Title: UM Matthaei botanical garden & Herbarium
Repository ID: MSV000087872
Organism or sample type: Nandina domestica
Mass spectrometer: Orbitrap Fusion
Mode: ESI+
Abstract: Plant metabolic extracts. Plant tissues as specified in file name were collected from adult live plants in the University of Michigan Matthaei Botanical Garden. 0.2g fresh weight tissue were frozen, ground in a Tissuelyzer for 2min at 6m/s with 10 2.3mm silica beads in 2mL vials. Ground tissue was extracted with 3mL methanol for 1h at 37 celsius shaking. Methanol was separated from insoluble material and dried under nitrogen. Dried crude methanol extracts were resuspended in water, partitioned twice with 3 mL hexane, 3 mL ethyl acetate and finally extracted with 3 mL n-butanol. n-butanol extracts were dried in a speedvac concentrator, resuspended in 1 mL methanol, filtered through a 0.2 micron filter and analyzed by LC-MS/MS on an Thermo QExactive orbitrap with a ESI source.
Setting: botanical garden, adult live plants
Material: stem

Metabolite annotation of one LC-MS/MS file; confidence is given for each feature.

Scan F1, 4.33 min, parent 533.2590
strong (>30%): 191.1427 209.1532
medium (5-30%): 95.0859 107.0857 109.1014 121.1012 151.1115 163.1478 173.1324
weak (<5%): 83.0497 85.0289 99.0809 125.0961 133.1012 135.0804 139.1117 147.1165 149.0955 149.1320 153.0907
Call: Peaks explained: 209.1532 C13H21O2+, 191.1427 C13H19O+, 163.1478 C12H19+, 151.1115 C10H15O+. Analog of Salvionoside B (CC1=CC(=O)CC(C)(C)C1C=CC(C)OC1OC(CO)C(O)C(O)C1OC1OCC(O)(CO)C1O); mass difference +30.0106, +CH2O. (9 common, 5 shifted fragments) Formula C25H40O12, [M+H]+. The scaffold is a hypothesis.

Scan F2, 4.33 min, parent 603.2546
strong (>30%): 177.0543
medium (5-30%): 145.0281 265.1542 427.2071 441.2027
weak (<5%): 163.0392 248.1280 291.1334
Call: Main product ions: 427.2071 C20H31N2O8+, 265.1542 C14H21N2O3+. Likely formula C30H38N2O11 ([M+H]+, ion C30H39N2O11+).
Possible structures for C30H38N2O11 [M+H]+ (probability): COc1cc(C=CC(=O)NCCCCNC(=O)C=Cc2ccc(OC3OC(CO)C(O)C(O)C3O)c(OC)c2)ccc1O (in silico) (16%); something else (84%)

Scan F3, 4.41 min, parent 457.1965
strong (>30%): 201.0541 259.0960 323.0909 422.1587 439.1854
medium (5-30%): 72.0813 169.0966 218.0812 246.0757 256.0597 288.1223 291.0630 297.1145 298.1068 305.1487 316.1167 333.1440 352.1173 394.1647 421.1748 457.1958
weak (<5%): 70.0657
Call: Peaks explained: 439.1854 C24H27N2O6+, 422.1587 C24H24NO6+, 323.0909 C19H15O5+, 259.0960 C15H15O4+. Likely formula C24H28N2O7 ([M+H]+, ion C24H29N2O7+).

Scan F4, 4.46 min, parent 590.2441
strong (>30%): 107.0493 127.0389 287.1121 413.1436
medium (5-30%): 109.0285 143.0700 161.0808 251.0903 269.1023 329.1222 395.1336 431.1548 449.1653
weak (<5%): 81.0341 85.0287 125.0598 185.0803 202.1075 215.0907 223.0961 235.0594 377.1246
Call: Peaks explained: 431.1548 C19H27O11+, 413.1436 C19H25O10+, 287.1121 C13H19O7+, 143.0700 C7H11O3+, 127.0389 C6H7O3+, 107.0493 C7H7O+. Ion formula probably C26H40NO14+.

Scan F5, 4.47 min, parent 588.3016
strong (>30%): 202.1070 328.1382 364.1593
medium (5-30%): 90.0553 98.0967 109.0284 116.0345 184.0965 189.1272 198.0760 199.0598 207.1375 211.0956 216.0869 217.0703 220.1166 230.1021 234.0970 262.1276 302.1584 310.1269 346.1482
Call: Peaks explained: 364.1593 C15H26NO9+, 328.1382 C15H22NO7+, 262.1276 C11H20NO6+, 207.1375 C13H19O2+, 202.1070 C9H16NO4+, 184.0965 C9H14NO3+. Ion formula C28H46NO12+; adduct and structure open.

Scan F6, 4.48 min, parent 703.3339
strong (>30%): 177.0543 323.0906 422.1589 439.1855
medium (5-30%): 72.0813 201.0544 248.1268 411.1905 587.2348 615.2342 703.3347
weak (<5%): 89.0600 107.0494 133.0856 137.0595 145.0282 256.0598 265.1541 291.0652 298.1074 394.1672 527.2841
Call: Fragments: 439.1855 C24H27N2O6+, 422.1589 C24H24NO6+. Likely formula C38H46N4O9 ([M+H]+, ion C38H47N4O9+).

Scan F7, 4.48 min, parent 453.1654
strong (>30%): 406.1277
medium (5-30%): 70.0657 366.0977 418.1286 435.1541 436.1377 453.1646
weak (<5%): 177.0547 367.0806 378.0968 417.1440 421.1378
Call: Assigned ions: 436.1377 C24H22NO7+, 418.1286 C24H20NO6+, 406.1277 C23H20NO6+, 70.0657 C4H8N+. C24H25N2O7+ fits the precursor and fragments; [M+H]+ of C24H24N2O7. Structure not assigned.

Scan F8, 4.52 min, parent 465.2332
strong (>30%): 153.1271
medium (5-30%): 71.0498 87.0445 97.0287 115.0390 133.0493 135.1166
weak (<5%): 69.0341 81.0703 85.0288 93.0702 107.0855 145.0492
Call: Peaks explained: 153.1271 C10H17O+, 135.1166 C10H15+, 133.0493 C5H9O4+, 115.0390 C5H7O3+, 97.0287 C5H5O2+, 87.0445 C4H7O2+. Ion formula C21H37O11+; adduct and structure open.

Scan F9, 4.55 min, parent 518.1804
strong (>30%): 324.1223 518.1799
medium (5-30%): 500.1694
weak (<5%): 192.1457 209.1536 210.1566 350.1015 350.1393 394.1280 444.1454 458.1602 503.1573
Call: Fragment formulas: 500.1694 C29H26NO7+, 458.1602 C27H24NO6+, 350.1015 C20H16NO5+, 324.1223 C19H18NO4+. Ion formula C29H28NO8+; adduct and structure open.

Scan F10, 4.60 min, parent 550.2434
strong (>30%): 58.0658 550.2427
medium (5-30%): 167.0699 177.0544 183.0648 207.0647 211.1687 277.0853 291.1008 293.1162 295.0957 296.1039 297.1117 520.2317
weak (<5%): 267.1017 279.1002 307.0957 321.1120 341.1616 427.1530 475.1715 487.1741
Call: Peaks explained: 520.2317 C30H34NO7+, 295.0957 C18H15O4+, 293.1162 C19H17O3+, 291.1008 C19H15O3+, 167.0699 C9H11O3+, 58.0658 C3H8N+. Ion formula C31H36NO8+; adduct and structure open. Likely class: Isoflavonoids.

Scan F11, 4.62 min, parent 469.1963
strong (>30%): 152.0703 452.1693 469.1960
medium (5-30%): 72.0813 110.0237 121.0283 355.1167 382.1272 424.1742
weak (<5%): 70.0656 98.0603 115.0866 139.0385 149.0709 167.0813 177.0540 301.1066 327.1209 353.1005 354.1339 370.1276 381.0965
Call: Main product ions: 452.1693 C25H26NO7+, 152.0703 C8H10NO2+. Ion formula probably C25H29N2O7+.

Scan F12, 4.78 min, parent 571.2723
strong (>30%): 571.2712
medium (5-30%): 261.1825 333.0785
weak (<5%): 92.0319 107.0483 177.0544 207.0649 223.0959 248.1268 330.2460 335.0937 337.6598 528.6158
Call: Likely formula C26H44O12 ([M+Na]+, ion C26H44NaO12+).

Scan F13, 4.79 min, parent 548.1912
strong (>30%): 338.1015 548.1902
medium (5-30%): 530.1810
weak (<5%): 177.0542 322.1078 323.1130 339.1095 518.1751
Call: Fragments: 530.1810 C30H28NO8+, 338.1015 C19H16NO5+. Likely formula C30H29NO9 ([M+H]+, ion C30H30NO9+).
Possible structures for C30H29NO9 [M+H]+ (probability): COc1cc(C2Oc3ccc4c(=O)c5c(O)cc6c(c5n(C)c4c3OC2CO)C=CC(C)(C)O6)cc(OC)c1O (21%); something else (79%)

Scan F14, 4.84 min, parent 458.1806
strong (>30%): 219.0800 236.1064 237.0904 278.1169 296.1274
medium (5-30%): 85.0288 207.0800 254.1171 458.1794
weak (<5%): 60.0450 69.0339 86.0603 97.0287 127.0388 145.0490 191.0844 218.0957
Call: Assigned ions: 296.1274 C18H18NO3+, 278.1169 C18H16NO2+, 237.0904 C16H13O2+, 236.1064 C16H14NO+, 219.0800 C16H11O+, 207.0800 C15H11O+. Ion formula C24H28NO8+; adduct and structure open.

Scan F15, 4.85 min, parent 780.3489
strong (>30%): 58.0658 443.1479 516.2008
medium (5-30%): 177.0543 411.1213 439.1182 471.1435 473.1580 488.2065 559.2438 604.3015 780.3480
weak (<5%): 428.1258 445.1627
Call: No annotation.

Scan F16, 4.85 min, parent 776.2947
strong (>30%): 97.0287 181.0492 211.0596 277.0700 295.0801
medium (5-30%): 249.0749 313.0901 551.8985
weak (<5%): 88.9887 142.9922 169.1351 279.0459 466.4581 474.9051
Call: Likely formula C34H46O19 ([M+NH4]+, ion C34H50NO19+). Likely class: Tannins.
Possible structures for C34H46O19 [M+NH4]+ (probability): COc1cc(C(=O)OCC2(O)COC(OC3C(OCCc4ccc(O)cc4)OC(CO)C(OC4OC(C)C(O)C(O)C4O)C3O)C2O)cc(OC)c1O (in silico) (18%); COc1cc(C(=O)OCC2(O)COC(OC3C(OCCc4ccc(O)cc4)OC(CO)C(O)C3OC3OC(C)C(O)C(O)C3O)C2O)cc(OC)c1O (in silico) (4%); something else (78%)

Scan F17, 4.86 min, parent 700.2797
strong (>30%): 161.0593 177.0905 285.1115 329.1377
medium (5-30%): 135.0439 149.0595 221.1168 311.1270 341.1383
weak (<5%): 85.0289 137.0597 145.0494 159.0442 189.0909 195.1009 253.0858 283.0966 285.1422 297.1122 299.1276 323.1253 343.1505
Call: Main product ions: 329.1377 C19H21O5+, 311.1270 C19H19O4+, 285.1115 C17H17O4+, 221.1168 C13H17O3+, 177.0905 C11H13O2+, 161.0593 C10H9O2+. Likely formula C32H42O16 ([M+NH4]+, ion C32H46NO16+). Likely class: 2-arylbenzofuran flavonoids.

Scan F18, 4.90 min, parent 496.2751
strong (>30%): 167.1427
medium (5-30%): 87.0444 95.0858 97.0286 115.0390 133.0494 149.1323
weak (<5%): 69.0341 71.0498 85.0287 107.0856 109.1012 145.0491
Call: Peaks explained: 167.1427 C11H19O+, 115.0390 C5H7O3+. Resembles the [M+NH4]+ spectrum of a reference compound (CC(O)C=CC1C(C)CC(OC2OC(COC3OCC(O)(CO)C3O)C(O)C(O)C2O)CC1(C)C, m/z 524.3065); the precursor differs by -C2H4. 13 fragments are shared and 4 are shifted. That gives C22H38O11 ([M+NH4]+). The link is tentative.

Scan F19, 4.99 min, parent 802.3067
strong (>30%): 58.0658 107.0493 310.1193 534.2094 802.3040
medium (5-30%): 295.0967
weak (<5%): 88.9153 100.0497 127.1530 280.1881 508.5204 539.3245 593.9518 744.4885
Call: Not annotated.

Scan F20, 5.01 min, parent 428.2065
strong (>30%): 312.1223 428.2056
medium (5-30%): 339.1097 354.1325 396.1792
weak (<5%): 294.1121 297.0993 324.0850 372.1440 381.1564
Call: Main product ions: 396.1792 C23H26NO5+, 312.1223 C18H18NO4+. Ion formula C24H30NO6+; adduct and structure open.

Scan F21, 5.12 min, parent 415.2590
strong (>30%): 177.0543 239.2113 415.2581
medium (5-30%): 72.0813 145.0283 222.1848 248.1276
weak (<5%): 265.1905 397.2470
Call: Peaks explained: 248.1276 C14H18NO3+, 239.2113 C14H27N2O+, 222.1848 C14H24NO+. Likely formula C24H34N2O4 ([M+H]+, ion C24H35N2O4+). Likely class: Phenols.

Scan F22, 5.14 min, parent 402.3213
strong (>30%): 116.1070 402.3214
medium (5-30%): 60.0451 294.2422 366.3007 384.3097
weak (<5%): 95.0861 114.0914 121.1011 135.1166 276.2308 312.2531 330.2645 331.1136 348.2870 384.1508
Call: Assigned ions: 384.3097 C22H42NO4+, 116.1070 C6H14NO+, 60.0451 C2H6NO+. Ion formula probably C22H44NO5+.

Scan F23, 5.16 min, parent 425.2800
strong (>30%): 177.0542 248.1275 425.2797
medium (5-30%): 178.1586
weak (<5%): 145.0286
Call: Ion formula C26H37N2O3+; adduct and structure open.

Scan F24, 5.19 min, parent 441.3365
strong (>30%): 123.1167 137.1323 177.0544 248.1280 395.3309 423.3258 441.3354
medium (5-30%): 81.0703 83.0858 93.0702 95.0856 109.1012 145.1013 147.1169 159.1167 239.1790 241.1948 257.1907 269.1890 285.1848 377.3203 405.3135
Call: Assigned ions: 423.3258 C29H43O2+, 137.1323 C10H17+. Ion formula C29H45O3+; adduct and structure open.

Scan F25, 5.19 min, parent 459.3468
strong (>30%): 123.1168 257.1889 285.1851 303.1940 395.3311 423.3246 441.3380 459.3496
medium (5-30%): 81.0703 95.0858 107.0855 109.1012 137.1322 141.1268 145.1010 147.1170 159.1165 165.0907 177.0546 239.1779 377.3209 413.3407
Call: Fragment formulas: 395.3311 C28H43O+, 285.1851 C19H25O2+, 257.1889 C18H25O+, 123.1168 C9H15+. Ion formula C29H47O4+; adduct and structure open.
